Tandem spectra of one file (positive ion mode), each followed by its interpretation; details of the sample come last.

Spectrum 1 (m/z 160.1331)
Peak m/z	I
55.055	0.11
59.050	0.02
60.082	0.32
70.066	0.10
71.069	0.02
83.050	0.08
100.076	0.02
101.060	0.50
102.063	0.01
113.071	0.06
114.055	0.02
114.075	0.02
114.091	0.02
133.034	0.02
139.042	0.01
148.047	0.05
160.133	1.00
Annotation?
Fragment formulas: 101.060 C5H9O2+, 60.082 C3H10N+, 55.055 C4H7+. Composition C8H18NO2+; not identified further. Observed at 0.3 min.

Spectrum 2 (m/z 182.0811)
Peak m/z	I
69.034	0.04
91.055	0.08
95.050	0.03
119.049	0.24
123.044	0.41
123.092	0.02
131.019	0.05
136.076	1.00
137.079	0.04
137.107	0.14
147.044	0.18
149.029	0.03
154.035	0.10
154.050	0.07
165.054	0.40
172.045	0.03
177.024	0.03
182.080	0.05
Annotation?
Assigned ions: 165.054 C9H9O3+, 136.076 C8H10NO+, 123.044 C7H7O2+, 119.049 C8H7O+. [M+H]+, C9H11NO3, NC(Cc1ccc(O)cc1)C(=O)O, Tyrosine [level 2]. (Carboxylic acids and derivatives). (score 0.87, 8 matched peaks). Observed at 0.4 min.

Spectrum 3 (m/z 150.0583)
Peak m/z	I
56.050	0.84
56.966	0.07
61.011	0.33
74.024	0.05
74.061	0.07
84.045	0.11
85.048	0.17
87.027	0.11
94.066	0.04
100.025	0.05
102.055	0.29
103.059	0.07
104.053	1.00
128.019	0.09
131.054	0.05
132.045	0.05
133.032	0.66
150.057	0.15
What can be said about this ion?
C5H11NO2S, seen as [M+H]+. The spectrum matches Methionine, CSCCC(N)C(=O)O (MSI level 2). (Carboxylic acids and derivatives). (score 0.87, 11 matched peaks). Observed at 0.4 min.

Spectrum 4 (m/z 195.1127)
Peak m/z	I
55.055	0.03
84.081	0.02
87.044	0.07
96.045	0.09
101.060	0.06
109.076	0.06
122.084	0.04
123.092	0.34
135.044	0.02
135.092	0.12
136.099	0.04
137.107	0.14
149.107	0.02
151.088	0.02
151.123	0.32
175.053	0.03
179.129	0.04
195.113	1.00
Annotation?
Assigned ions: 151.123 C9H15N2+, 137.107 C8H13N2+, 135.092 C8H11N2+, 123.092 C7H11N2+, 96.045 C5H6NO+, 87.044 C4H7O2+. Composition C10H15N2O2+; not identified further. Observed at 0.4 min.

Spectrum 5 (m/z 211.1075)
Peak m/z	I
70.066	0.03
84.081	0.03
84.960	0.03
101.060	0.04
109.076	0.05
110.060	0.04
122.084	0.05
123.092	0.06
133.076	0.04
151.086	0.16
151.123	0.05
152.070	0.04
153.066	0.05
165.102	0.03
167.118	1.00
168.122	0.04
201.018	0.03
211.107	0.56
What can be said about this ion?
Composition C10H15N2O3+; not identified further. Observed at 0.4 min.

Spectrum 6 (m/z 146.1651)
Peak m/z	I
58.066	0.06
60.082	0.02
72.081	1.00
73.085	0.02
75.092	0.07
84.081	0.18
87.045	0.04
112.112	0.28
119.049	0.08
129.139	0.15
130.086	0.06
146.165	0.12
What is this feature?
The precursor loses H3N (ammonia) to 129.139. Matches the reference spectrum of spermidine. Formula C7H19N3, ion [M+H]+, structure C(N)CCNCCCCN. Belongs to Organic nitrogen compounds / Organonitrogen compounds. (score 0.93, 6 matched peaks). Observed at 0.4 min.

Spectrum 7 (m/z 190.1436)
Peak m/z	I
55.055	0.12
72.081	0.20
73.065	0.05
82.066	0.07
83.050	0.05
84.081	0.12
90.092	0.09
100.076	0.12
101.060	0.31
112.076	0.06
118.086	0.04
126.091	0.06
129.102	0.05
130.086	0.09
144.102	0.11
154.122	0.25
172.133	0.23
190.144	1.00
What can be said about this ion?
C9H20NO3+; most likely C9H19NO3 as [M+H]+. No structure assigned. Observed at 0.4 min.
Candidates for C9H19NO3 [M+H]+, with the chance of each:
CC(O)C(C)NCCCCC(=O)O (in silico) (8%)
5-(4-hydroxybutylamino)pentanoic acid, O=C(O)CCCCNCCCCO (7%)
none of these (85%)

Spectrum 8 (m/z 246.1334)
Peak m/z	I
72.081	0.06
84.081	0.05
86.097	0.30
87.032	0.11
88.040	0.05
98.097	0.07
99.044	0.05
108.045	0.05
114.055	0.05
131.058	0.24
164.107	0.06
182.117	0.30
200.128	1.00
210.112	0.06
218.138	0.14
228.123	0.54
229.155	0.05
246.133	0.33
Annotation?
Composition C11H20NO5+; not identified further. Class: Carboxylic acids and derivatives. Observed at 0.4 min.

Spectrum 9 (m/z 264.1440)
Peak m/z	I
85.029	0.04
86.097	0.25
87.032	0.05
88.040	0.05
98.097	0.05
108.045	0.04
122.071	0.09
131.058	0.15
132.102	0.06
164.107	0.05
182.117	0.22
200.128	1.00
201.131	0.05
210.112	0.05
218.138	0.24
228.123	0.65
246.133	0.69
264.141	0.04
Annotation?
Level 3: related to the [M+H]+ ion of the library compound, CC(C)CC(NC(C=O)C(O)C(O)C(O)CO)C(=O)O, with -CH2O (-30.0106 Da). That gives C11H21NO6 ([M+H]+). The link is tentative. Observed at 0.4 min.

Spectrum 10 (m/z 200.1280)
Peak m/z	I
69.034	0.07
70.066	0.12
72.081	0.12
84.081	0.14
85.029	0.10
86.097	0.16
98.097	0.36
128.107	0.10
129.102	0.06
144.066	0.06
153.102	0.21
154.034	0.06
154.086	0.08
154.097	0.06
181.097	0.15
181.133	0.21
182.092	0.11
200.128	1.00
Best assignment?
Peaks explained: 98.097 C6H12N+, 86.097 C5H12N+, 84.081 C5H10N+, 70.066 C4H8N+. Composition C10H18NO3+; not identified further. Observed at 0.4 min.
Candidates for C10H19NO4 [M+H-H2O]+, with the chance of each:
2-(hydroxymethyl)-5-piperidin-1-yloxolane-3,4-diol, OCC1OC(N2CCCCC2)C(O)C1O (11%)
none of these (89%)

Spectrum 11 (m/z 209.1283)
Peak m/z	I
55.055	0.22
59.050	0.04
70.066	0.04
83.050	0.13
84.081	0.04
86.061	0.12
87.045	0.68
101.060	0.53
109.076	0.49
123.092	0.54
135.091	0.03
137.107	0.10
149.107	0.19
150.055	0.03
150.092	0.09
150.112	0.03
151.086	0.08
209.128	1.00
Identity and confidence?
Composition C11H17N2O2+; not identified further. Observed at 0.4 min.

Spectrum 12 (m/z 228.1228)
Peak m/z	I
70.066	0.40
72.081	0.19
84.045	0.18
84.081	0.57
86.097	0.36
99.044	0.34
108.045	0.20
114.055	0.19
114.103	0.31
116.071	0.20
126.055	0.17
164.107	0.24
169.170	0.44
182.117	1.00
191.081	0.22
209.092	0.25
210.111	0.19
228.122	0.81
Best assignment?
Main product ions: 182.117 C10H16NO2+, 84.081 C5H10N+, 70.066 C4H8N+. Composition C11H18NO4+; not identified further. Observed at 0.4 min.
Candidates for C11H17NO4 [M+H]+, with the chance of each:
CCC(C)C(NC(=O)C=CC(C)=O)C(=O)O (in silico) (15%)
CC(=O)C=CC(=O)NC(CC(C)C)C(=O)O (in silico) (4%)
none of these (81%)

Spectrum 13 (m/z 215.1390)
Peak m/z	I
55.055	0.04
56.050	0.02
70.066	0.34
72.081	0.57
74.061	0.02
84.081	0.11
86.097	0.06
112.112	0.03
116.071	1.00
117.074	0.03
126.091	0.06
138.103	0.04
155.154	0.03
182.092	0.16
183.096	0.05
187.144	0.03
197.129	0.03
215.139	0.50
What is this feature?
[M+H]+ of C10H18N2O3. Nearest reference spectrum Valylproline, CC(C)C(N)C(=O)N1CCCC1C(=O)O; the fit is partial, so an isomer is as likely. Compound class: Organic acids and derivatives / Carboxylic acids and derivatives. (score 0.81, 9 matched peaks). Observed at 0.4 min.

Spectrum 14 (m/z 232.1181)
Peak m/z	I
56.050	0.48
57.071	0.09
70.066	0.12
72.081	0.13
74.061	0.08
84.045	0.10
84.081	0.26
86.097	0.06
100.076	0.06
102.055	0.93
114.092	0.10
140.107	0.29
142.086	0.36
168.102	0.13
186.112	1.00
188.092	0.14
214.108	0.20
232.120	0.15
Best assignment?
Main product ions: 186.112 C9H16NO3+, 142.086 C7H12NO2+, 140.107 C8H14NO+, 102.055 C4H8NO2+, 84.081 C5H10N+, 56.050 C3H6N+. C10H18NO5+; most likely C10H17NO5 as [M+H]+. No structure assigned. Class: Carboxylic acids and derivatives. Observed at 0.5 min.
Candidates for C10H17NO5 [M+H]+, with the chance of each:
CCC(C)C(=O)C(=O)NC(C(=O)O)C(C)O (in silico) (6%)
CC(C)CC(=O)C(=O)NC(C(=O)O)C(C)O (in silico) (4%)
none of these (90%)

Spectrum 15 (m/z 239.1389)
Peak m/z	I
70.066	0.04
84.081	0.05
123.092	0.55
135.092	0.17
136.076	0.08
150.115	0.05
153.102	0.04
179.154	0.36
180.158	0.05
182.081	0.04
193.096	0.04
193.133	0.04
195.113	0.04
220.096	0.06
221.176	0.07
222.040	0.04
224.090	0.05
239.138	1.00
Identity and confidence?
Ion formula probably C12H19N2O3+. Observed at 0.5 min.

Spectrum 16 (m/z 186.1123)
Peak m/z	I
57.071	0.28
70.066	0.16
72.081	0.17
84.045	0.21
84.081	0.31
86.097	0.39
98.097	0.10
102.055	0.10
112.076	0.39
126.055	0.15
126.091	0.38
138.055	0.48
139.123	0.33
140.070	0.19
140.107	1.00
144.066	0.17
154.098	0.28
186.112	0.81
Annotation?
Fragment formulas: 140.107 C8H14NO+, 138.055 C7H8NO2+, 112.076 C6H10NO+. Composition C9H16NO3+; not identified further. Observed at 0.5 min.

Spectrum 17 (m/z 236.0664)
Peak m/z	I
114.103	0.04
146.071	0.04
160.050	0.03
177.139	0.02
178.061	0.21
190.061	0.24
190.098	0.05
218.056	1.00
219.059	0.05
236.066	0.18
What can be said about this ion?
Assigned ions: 218.056 C10H8N3O3+, 190.061 C9H8N3O2+, 178.061 C8H8N3O2+, 146.071 C8H8N3+. C10H10N3O4+; most likely C10H9N3O4 as [M+H]+. No structure assigned. Observed at 0.5 min.

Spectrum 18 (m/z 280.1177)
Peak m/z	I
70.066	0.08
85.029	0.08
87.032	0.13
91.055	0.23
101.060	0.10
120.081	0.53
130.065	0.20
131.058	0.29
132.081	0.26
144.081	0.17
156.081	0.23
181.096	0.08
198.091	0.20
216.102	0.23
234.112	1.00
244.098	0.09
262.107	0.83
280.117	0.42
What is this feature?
Composition C14H18NO5+; not identified further. Class: Carboxylic acids and derivatives. Observed at 0.5 min.

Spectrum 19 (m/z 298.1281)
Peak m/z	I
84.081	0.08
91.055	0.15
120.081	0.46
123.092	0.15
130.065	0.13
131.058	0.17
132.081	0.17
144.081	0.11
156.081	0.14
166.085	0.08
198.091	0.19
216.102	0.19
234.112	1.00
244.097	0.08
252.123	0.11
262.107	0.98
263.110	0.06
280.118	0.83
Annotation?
Level 3: related to the [M+H]+ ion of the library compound, O=CC(NC(Cc1ccccc1)C(=O)O)C(O)C(O)C(O)CO, with -CH2O (-30.0106 Da). Formula C14H19NO6, [M+H]+. Treat the relationship as a lead only. Observed at 0.5 min.

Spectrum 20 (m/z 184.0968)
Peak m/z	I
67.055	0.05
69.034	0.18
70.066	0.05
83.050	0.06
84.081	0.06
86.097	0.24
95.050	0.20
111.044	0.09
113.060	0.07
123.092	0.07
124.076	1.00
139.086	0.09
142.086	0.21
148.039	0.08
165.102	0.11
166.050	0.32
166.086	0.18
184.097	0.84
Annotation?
Composition C9H14NO3+; not identified further. Observed at 0.5 min.

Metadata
Source: Rattus norvegicus
Mass spectrometer: Q Exactive
Strain: Sprague Dawley
Material: feces
Method: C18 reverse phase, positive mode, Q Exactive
Sleep: ad libitum
Treatment: prebiotic diet (GOS and polydextrose)
Latitude and longitude as deposited: 42.06 N, 87.67 W
Time: time point 3
Extract: methanol-water methanol-water (1:1)
Project: ONR Primary - Stool and Plasma
Tags: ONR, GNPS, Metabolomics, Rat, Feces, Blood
